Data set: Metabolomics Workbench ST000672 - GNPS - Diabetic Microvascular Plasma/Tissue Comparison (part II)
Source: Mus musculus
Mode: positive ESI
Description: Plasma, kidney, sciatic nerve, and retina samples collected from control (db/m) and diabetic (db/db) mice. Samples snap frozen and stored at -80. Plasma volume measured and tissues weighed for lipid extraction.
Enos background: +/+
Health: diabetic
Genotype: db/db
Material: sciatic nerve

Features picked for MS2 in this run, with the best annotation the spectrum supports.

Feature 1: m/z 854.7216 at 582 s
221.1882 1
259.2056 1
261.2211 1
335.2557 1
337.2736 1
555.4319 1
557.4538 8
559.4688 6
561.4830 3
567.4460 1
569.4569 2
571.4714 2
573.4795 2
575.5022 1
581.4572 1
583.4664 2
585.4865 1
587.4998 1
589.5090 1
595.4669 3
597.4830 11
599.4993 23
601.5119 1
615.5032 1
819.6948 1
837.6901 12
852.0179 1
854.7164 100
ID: Level 4: C54H96NO6+.
Annotated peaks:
  m/z 337.2736 C21H37O3+
  m/z 557.4538 C36H61O4+
  m/z 559.4688 C36H63O4+
  m/z 569.4569 C37H61O4+
  m/z 571.4714 C37H63O4+
  m/z 585.4865 C38H65O4+
  m/z 587.4998 C38H67O4+
  m/z 854.7164 C54H96NO6+ (precursor)

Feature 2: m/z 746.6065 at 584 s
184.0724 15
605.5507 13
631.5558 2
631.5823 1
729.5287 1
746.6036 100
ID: Level 3: PC O-34:1 | C42H84NO7P | [M+H]+. Only the total of carbons and double bonds is known.
Annotated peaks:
  m/z 184.0724 C5H15NO4P+
  m/z 605.5507 C39H73O4+
  m/z 746.6036 C42H85NO7P+ (precursor)

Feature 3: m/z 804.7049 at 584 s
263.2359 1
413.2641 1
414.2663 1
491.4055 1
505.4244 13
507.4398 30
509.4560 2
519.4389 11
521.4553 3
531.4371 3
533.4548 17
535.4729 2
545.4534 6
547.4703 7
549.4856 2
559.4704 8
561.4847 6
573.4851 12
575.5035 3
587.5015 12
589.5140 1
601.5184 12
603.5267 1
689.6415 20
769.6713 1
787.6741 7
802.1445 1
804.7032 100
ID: Composition C50H94NO6+; not identified further. Class: Glycerolipids. (p = 0.98).
Annotated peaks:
  m/z 263.2359 C18H31O+
  m/z 505.4244 C32H57O4+
  m/z 507.4398 C32H59O4+
  m/z 509.4560 C32H61O4+
  m/z 519.4389 C33H59O4+
  m/z 521.4553 C33H61O4+
  m/z 533.4548 C34H61O4+
  m/z 535.4729 C34H63O4+
  m/z 545.4534 C35H61O4+
  m/z 547.4703 C35H63O4+
  m/z 549.4856 C35H65O4+
  m/z 559.4704 C36H63O4+
  m/z 561.4847 C36H65O4+
  m/z 573.4851 C37H65O4+
  m/z 575.5035 C37H67O4+
  m/z 587.5015 C38H67O4+
  m/z 601.5184 C39H69O4+
  m/z 689.6415 C45H85O4+
  m/z 804.7032 C50H94NO6+ (precursor)

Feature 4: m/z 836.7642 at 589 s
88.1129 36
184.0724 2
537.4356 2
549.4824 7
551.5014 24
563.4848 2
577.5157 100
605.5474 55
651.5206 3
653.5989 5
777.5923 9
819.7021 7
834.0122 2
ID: Composition C52H102NO6+; not identified further. Class: Glycerolipids. (p = 0.99).
Annotated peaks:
  m/z 551.5014 C35H67O4+
  m/z 577.5157 C37H69O4+
  m/z 605.5474 C39H73O4+

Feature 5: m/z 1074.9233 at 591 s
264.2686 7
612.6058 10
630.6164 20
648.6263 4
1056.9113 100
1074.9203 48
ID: Likely formula C66H123NO9 ([M+H]+, ion C66H124NO9+). Class: Sphingolipids. (p = 0.96).
Structure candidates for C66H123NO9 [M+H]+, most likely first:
  CCCCCCC=CCCCCCCCCCC(=O)OC1C(OCC(NC(=O)CCCCCCCCCCCCCC=CCCCCCCCC)C(O)C=CCCCCCCCCCCCCC)OC(CO)C(O)C1O (in silico): 0.17
  not listed: 0.83
Annotated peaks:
  m/z 264.2686 C18H34N+
  m/z 630.6164 C42H80NO2+
  m/z 1056.9113 C66H122NO8+
  m/z 1074.9203 C66H124NO9+ (precursor)

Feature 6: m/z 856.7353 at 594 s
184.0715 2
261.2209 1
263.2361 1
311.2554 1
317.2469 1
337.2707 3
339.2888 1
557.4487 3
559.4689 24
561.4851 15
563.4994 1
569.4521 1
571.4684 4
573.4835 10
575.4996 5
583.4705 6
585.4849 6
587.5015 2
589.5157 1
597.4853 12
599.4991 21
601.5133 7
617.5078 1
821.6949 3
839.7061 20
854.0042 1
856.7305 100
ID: Formula only (level 4): ion C54H98NO6+; adduct uncertain.
Annotated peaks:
  m/z 261.2209 C18H29O+
  m/z 559.4689 C36H63O4+
  m/z 561.4851 C36H65O4+
  m/z 583.4705 C38H63O4+
  m/z 585.4849 C38H65O4+
  m/z 587.5015 C38H67O4+
  m/z 589.5157 C38H69O4+
  m/z 597.4853 C39H65O4+
  m/z 856.7305 C54H98NO6+ (precursor)

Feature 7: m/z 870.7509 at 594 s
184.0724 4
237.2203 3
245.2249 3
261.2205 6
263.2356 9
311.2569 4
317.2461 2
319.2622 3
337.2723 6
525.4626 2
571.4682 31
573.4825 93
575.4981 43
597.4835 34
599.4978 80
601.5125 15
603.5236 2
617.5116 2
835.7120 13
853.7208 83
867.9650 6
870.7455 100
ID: The ion is best explained as C55H100NO6+.
Annotated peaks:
  m/z 261.2205 C18H29O+
  m/z 263.2356 C18H31O+
  m/z 311.2569 C19H35O3+
  m/z 337.2723 C21H37O3+
  m/z 870.7455 C55H100NO6+ (precursor)

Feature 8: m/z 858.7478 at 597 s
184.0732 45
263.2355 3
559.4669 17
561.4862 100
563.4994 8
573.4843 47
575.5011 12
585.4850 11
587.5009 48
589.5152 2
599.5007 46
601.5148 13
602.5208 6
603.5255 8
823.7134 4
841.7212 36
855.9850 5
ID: Precursor ion composition C54H100NO6+; no structure assigned.
Annotated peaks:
  m/z 184.0732 C9H12O4+•
  m/z 561.4862 C36H65O4+
  m/z 573.4843 C37H65O4+
  m/z 575.5011 C37H67O4+
  m/z 585.4850 C38H65O4+
  m/z 587.5009 C38H67O4+
  m/z 599.5007 C39H67O4+

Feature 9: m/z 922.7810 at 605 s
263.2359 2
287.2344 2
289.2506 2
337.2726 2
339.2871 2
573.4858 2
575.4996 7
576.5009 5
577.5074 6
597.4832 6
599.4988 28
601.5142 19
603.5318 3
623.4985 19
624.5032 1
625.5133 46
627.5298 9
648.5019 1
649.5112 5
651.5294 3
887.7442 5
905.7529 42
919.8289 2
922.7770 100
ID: The ion is best explained as C59H104NO6+.
Annotated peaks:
  m/z 337.2726 C21H37O3+
  m/z 576.5009 C36H66NO4+
  m/z 577.5074 C36H67NO4+•
  m/z 603.5318 C39H71O4+
  m/z 649.5112 C42H67NO4+•
  m/z 887.7442 C59H99O5+
  m/z 922.7770 C59H104NO6+ (precursor)

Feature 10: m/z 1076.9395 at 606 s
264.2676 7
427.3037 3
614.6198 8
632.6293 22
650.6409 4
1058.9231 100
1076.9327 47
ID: Unassigned.

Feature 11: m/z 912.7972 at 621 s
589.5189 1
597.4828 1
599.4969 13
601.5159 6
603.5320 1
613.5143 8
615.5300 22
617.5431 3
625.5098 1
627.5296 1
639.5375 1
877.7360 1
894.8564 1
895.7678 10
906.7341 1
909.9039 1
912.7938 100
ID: Level 4: C58H106NO6+.
Annotated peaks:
  m/z 601.5159 C39H69O4+
  m/z 603.5320 C39H71O4+
  m/z 912.7938 C58H106NO6+ (precursor)

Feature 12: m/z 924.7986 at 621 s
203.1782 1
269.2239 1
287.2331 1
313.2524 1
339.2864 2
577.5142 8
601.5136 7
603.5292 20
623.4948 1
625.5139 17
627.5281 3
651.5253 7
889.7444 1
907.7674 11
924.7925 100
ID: Precursor ion composition C59H106NO6+; no structure assigned.
Annotated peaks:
  m/z 313.2524 C22H33O+
  m/z 651.5253 C42H69NO4+•
  m/z 924.7925 C59H106NO6+ (precursor)

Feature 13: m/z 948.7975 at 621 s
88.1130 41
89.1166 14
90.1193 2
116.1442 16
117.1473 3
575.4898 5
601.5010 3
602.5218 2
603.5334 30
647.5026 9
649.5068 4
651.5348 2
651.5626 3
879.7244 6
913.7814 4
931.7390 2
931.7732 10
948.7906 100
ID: Composition C61H106NO6+; not identified further. Class: Glycerolipids. (p = 0.99).
Annotated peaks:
  m/z 575.4898 C36H65NO4+•
  m/z 601.5010 C42H65O2+
  m/z 603.5334 C39H71O4+
  m/z 647.5026 C43H67O4+
  m/z 649.5068 C42H67NO4+•
  m/z 651.5348 C43H71O4+
  m/z 931.7732 C61H103O6+

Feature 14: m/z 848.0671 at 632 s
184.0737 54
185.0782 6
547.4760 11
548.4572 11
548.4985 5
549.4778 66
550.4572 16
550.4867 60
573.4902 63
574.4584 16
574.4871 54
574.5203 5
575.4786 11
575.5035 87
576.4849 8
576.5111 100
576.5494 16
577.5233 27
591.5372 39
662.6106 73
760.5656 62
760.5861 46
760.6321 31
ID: No annotation.

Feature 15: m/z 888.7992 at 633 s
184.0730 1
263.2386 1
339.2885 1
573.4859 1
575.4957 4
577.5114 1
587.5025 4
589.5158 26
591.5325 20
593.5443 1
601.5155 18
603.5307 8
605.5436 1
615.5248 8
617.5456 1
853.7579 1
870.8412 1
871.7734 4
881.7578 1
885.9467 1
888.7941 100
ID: Formula only (level 4): ion C56H106NO6+; adduct uncertain.
Annotated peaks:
  m/z 587.5025 C38H67O4+
  m/z 589.5158 C38H69O4+
  m/z 591.5325 C38H71O4+
  m/z 601.5155 C39H69O4+
  m/z 615.5248 C39H69NO4+•
  m/z 871.7734 C56H103O6+
  m/z 888.7941 C56H106NO6+ (precursor)

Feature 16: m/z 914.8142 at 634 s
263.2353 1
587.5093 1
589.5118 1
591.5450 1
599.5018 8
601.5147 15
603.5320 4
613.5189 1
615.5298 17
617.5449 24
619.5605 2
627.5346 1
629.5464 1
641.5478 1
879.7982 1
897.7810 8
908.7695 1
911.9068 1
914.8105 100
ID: The ion is best explained as C58H108NO6+.
Annotated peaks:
  m/z 599.5018 C39H67O4+
  m/z 603.5320 C39H71O4+
  m/z 613.5189 C40H69O4+
  m/z 627.5346 C41H71O4+
  m/z 914.8105 C58H108NO6+ (precursor)

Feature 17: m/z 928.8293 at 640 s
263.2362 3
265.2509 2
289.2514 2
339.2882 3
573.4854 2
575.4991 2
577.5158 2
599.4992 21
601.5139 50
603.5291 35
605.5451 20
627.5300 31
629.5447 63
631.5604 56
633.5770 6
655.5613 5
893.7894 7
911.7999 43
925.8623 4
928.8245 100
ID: Level 4: C59H110NO6+.
Annotated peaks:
  m/z 263.2362 C18H31O+
  m/z 339.2882 C21H39O3+
  m/z 928.8245 C59H110NO6+ (precursor)

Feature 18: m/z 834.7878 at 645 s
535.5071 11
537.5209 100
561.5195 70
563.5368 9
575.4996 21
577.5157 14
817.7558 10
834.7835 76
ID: TG O-50:2, C53H100O5, [M+NH4]+ (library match). Only the total of carbons and double bonds is known. Compound class: ether triacylglycerol.
Annotated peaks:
  m/z 535.5071 C35H67O3+
  m/z 537.5209 C35H69O3+
  m/z 834.7835 C53H104NO5+ (precursor)

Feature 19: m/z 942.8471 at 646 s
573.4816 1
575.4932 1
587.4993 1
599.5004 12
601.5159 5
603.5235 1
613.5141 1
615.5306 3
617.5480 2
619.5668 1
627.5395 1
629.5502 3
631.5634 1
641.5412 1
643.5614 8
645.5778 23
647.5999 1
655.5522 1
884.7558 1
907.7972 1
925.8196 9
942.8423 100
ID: Level 3: TG 57:4 | C60H108O6 | [M+NH4]+.
Annotated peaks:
  m/z 599.5004 C39H67O4+
  m/z 601.5159 C39H69O4+
  m/z 617.5480 C40H73O4+
  m/z 619.5668 C40H75O4+
  m/z 627.5395 C41H71O4+
  m/z 629.5502 C41H73O4+
  m/z 645.5778 C42H77O4+
  m/z 647.5999 C42H79O4+
  m/z 925.8196 C60H109O6+
  m/z 942.8423 C60H112NO6+ (precursor)

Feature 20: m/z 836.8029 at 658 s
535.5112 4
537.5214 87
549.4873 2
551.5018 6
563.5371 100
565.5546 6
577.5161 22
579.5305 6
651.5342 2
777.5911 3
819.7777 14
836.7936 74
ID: No annotation.

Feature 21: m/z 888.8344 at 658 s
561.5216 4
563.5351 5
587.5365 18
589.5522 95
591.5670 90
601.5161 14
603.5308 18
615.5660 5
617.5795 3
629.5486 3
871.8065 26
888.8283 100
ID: Unknown.

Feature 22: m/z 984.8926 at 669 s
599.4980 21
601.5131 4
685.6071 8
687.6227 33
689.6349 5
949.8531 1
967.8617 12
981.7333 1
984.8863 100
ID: Level 4: C63H118NO6+.
Annotated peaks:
  m/z 689.6349 C44H83NO4+•
  m/z 984.8863 C63H118NO6+ (precursor)
